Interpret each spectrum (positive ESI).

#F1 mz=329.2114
105.070=45 = C8H9+
117.070=33 = C9H9+
129.070=29 = C10H9+
131.086=49 = C10H11+
181.101=34 = C14H13+
195.117=31 = C15H15+
209.133=36 = C16H17+
251.180=100 = C19H23+ loss of C2H6O3
297.185=79 = C20H25O2+ loss of CH4O
329.211=72 = C21H29O3+ precursor
ID: Composition C21H29O3+; not identified further. Retention time: 616 s.

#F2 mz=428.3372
81.070=36 = C6H9+
95.086=68 = C7H11+
107.086=51 = C8H11+
109.101=100 = C8H13+
121.101=59
123.081=63
123.117=77 = C9H15+
139.075=38 = C8H11O2+
347.295=42 = C23H39O2+ loss of CH7NO3
375.290=49 = C24H39O3+ loss of 2 H2O + NH3
ID: Likely formula C24H42O5 ([M+NH4]+, ion C24H46NO5+). Retention time: 620 s.

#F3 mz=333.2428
81.070=100 = C6H9+
93.070=44 = C7H9+
109.065=53 = C7H9O+
119.086=48 = C9H11+
121.101=46
123.081=57
137.060=52
189.164=48 = C14H21+
301.216=46
333.245=45 = C21H33O3+ precursor
ID: Level 3: related to the [M+H]+ ion of Dihydrotestosterone, CC12CCC3C(CCC4CC(=O)CCC43C)C1CCC2O, with +C2H2O (+42.0106 Da). 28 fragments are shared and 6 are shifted. Ion C21H33O3+, neutral C21H32O3. The formula is firmer than the structure. Retention time: 622 s.

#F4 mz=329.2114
81.070=34 = C6H9+
91.054=34 = C7H7+
105.070=50 = C8H9+
119.086=45 = C9H11+
131.086=52 = C10H11+
143.086=42 = C11H11+
181.101=37 = C14H13+
251.180=60 = C19H23+ loss of C2H6O3
297.185=76 = C20H25O2+ loss of CH4O
329.211=100 = C21H29O3+ precursor
ID: Composition C21H29O3+; not identified further. Retention time: 622 s.

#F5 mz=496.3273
81.070=41 = C6H9+
91.054=43 = C7H7+
93.070=38 = C7H9+
101.060=100 = C5H9O2+
117.070=56 = C9H9+
129.055=58 = C6H9O3+
129.070=45 = C10H9+
131.086=68 = C10H11+
145.101=52 = C11H13+
187.148=65 = C14H19+
ID: Likely formula C27H42O7 ([M+NH4]+, ion C27H46NO7+). Retention time: 625 s.

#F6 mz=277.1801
95.086=34 = C7H11+
111.044=100 = C6H7O2+
115.075=46 = C6H11O2+
119.086=36 = C9H11+
121.101=36
129.055=50 = C6H9O3+
143.071=45 = C7H11O3+
157.101=35 = C12H13+
199.148=63 = C15H19+ loss of C2H6O3
277.181=53 = C17H25O3+ precursor
ID: Composition C17H25O3+; not identified further. Retention time: 617 s.

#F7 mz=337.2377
81.070=15 = C6H9+
93.070=25 = C7H9+
95.086=18 = C7H11+
107.086=18 = C8H11+
109.101=16 = C8H13+
121.101=22
123.081=22
165.128=17 = C11H17O+
305.211=35 = C19H29O3+ loss of CH4O
337.238=100 = C20H33O4+ precursor
ID: Composition C20H33O4+; not identified further. Retention time: 623 s.

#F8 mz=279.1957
95.086=18 = C7H11+
109.101=17 = C8H13+
121.101=19
123.080=25
137.096=18
145.101=29 = C11H13+
149.096=18 = C10H13O+
159.117=19 = C12H15+
201.164=25 = C15H21+ loss of C2H6O3
247.170=100 = C16H23O2+ loss of CH4O
ID: Composition C17H27O3+; not identified further. Retention time: 614 s.

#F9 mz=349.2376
107.086=27 = C8H11+
121.101=39
123.081=37
135.117=58 = C10H15+
139.075=30 = C8H11O2+
163.076=72 = C10H11O2+
231.159=41 = C12H23O4+
261.185=95 = C17H25O2+ loss of C4H8O2
317.211=100 = C20H29O3+ loss of CH4O
349.237=34 = C21H33O4+ precursor
ID: Likely formula C21H32O4 ([M+H]+, ion C21H33O4+). Retention time: 620 s.

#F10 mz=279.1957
93.070=45 = C7H9+
111.044=34 = C6H7O2+
119.086=33 = C9H11+
121.101=34
123.081=32
131.086=53 = C10H11+
145.101=51 = C11H13+
159.117=38 = C12H15+
201.164=100 = C15H21+ loss of C2H6O3
247.170=52 = C16H23O2+ loss of CH4O
ID: Composition C17H27O3+; not identified further. Retention time: 624 s.

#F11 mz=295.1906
107.086=23 = C8H11+
109.101=23 = C8H13+
123.081=29
125.096=20 = C8H13O+
135.081=16 = C9H11O+
137.060=57 = C8H9O2+
171.102=24 = C9H15O3+
193.122=59 = C12H17O2+
217.159=22 = C15H21O+ loss of C2H6O3
263.165=100 = C16H23O3+ loss of CH4O
ID: Likely formula C17H26O4 ([M+H]+, ion C17H27O4+). Retention time: 615 s.

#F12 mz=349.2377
107.086=40 = C8H11+
109.101=39 = C8H13+
121.101=51
123.081=57
135.117=44 = C10H15+
149.096=38 = C10H13O+
163.112=89 = C11H15O+
191.107=100 = C12H15O2+
299.201=44 = C20H27O2+ loss of CH6O2
317.211=98 = C20H29O3+ loss of CH4O
ID: Composition C21H33O4+; not identified further. Retention time: 613 s.

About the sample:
Organism or sample type: Pseudo-nitzschia cuspidata
Instrument: Q Exactive
Method: Q Exactive
Treatment: jasmonic acid
Data set: 220420 PcuspJA EnvMetabOrbi
